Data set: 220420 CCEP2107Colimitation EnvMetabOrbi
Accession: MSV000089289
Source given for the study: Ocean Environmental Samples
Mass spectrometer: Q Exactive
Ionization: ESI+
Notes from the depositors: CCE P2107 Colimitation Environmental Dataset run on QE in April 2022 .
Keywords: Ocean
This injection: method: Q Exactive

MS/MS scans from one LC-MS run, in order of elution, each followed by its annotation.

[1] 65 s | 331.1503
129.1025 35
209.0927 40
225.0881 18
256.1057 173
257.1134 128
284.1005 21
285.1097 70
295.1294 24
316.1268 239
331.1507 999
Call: Likely formula C14H22N2O7 ([M+H]+, ion C14H23N2O7+). Class: Carboxylic acids and derivatives.

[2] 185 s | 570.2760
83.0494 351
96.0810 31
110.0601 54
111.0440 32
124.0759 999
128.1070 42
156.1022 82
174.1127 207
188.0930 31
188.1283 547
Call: Best ion formula, uncertain: C24H44NO14+.

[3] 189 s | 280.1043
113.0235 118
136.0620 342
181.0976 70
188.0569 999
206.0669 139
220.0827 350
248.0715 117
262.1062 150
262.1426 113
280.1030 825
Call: Likely formula C11H13N5O4 ([M+H]+, ion C11H14N5O4+). Class: Carboxylic acids and derivatives.
Candidates for C11H13N5O4 [M+H]+, with the chance of each: 0.17 COC(=O)CC(Nc1ncnc2nc[nH]c12)C(=O)OC (in silico) | 0.83 none of these

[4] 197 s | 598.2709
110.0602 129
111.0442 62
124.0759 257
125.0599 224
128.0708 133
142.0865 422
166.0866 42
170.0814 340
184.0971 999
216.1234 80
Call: Best ion formula, uncertain: C25H44NO15+.

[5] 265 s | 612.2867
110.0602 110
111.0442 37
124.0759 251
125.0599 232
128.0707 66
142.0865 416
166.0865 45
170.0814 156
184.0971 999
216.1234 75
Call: Best ion formula, uncertain: C26H46NO15+.

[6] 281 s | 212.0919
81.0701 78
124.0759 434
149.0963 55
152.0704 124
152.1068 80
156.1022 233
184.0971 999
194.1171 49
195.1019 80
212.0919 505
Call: Composition C10H14NO4+; not identified further.

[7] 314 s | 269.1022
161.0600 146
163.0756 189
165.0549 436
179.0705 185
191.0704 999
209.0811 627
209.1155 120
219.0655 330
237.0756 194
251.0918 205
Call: Likely formula C13H16O6 ([M+H]+, ion C13H17O6+).

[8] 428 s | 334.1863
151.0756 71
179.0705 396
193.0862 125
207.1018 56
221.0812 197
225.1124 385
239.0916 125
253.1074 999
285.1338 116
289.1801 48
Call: Likely formula C15H24O7 ([M+NH4]+, ion C15H28NO7+).

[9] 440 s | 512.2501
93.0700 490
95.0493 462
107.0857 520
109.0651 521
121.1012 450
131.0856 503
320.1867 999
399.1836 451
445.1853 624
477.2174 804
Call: Composition C25H38NO10+; not identified further.

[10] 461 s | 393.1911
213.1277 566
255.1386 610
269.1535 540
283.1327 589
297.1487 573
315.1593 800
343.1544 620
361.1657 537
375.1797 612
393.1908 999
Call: Composition C21H29O7+; not identified further.

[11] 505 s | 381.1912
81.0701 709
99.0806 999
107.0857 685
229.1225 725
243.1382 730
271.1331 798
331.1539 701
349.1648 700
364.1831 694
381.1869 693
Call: Likely formula C20H28O7 ([M+H]+, ion C20H29O7+).

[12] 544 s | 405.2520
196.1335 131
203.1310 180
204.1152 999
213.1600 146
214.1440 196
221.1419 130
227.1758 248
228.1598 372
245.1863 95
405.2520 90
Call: Not annotated.

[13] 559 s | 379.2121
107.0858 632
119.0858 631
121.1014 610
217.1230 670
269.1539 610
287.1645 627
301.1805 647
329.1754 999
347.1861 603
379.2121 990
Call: Likely formula C21H30O6 ([M+H]+, ion C21H31O6+).

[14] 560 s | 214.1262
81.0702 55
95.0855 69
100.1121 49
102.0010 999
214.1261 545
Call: Composition C11H20NOS+; not identified further.

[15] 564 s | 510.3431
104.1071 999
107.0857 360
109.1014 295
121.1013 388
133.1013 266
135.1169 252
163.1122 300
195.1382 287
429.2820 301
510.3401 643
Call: Composition C28H48NO7+; not identified further. This ion alone may not settle the call.

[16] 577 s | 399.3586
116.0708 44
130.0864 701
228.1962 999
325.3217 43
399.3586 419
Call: Likely formula C23H46N2O3 ([M+H]+, ion C23H47N2O3+).

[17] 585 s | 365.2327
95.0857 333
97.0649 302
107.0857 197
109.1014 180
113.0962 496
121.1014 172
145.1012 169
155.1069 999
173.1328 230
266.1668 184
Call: Composition C21H33O5+; not identified further.

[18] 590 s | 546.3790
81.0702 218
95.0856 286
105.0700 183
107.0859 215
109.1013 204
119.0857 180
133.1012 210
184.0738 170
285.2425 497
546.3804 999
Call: Precursor ion composition C32H52NO6+; no structure assigned.

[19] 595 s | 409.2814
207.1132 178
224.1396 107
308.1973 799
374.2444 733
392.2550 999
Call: Best ion formula, uncertain: C21H37N4O4+.
Candidates for C21H33N3O4 [M+NH4]+, with the chance of each: 0.17 CC(C)(C)C(=O)Nc1cc(NC(=O)C(C)(C)C)c(O)c(NC(=O)C(C)(C)C)c1 (in silico) | 0.83 none of these

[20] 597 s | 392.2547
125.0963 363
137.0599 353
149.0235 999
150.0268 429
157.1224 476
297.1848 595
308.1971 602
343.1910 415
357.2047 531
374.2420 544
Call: Best ion formula, uncertain: C21H34N3O4+. This ion alone may not settle the call.

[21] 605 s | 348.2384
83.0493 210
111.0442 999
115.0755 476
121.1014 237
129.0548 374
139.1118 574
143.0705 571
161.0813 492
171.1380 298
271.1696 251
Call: Likely formula C17H30O6 ([M+NH4]+, ion C17H34NO6+). Class: Fatty Acyls.

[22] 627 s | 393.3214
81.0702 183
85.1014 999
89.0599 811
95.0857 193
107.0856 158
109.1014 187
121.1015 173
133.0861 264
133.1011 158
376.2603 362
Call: Likely formula C21H44O6 ([M+H]+, ion C21H45O6+).

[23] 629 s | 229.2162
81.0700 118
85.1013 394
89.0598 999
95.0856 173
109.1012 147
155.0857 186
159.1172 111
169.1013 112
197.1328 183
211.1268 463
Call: Likely formula C14H28O2 ([M+H]+, ion C14H29O2+). Class: Fatty Acyls.
Candidates for C14H28O2 [M+H]+, with the chance of each: 0.09 Decyl butyrate, CCCCCCCCCCOC(=O)CCC | 0.07 Decyl isobutyrate, CCCCCCCCCCOC(=O)C(C)C | 0.84 none of these

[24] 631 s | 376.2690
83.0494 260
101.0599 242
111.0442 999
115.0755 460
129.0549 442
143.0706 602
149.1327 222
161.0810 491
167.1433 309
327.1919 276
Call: Likely formula C19H34O6 ([M+NH4]+, ion C19H38NO6+). Class: Fatty Acyls.

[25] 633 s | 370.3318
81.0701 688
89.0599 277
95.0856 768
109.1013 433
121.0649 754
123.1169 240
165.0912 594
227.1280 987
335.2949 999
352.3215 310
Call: Composition C22H44NO3+; not identified further.

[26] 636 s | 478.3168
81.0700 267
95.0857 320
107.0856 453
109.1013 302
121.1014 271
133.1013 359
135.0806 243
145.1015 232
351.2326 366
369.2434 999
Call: Best ion formula, uncertain: C27H44NO6+.

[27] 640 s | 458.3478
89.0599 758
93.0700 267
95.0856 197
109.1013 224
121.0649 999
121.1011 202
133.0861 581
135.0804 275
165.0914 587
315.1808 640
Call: Composition C25H48NO6+; not identified further.

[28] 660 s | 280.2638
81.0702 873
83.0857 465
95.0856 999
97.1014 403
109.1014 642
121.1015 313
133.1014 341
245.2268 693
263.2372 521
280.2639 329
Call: Composition C18H34NO+; not identified further. Class: Fatty Acyls.

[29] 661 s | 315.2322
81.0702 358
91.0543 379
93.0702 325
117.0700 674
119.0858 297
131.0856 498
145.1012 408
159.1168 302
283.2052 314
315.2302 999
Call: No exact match. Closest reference: FA 20:5;O ([M+H-H2O]+ 301.2162), shifted by +14.0157 (+CH2). Ion formula C21H31O2+. Likely change: one more CH2 (methylated form or homolog). Treat the relationship as a lead only.

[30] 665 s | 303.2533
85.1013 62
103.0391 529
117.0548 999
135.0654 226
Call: Likely formula C17H34O4 ([M+H]+, ion C17H35O4+).
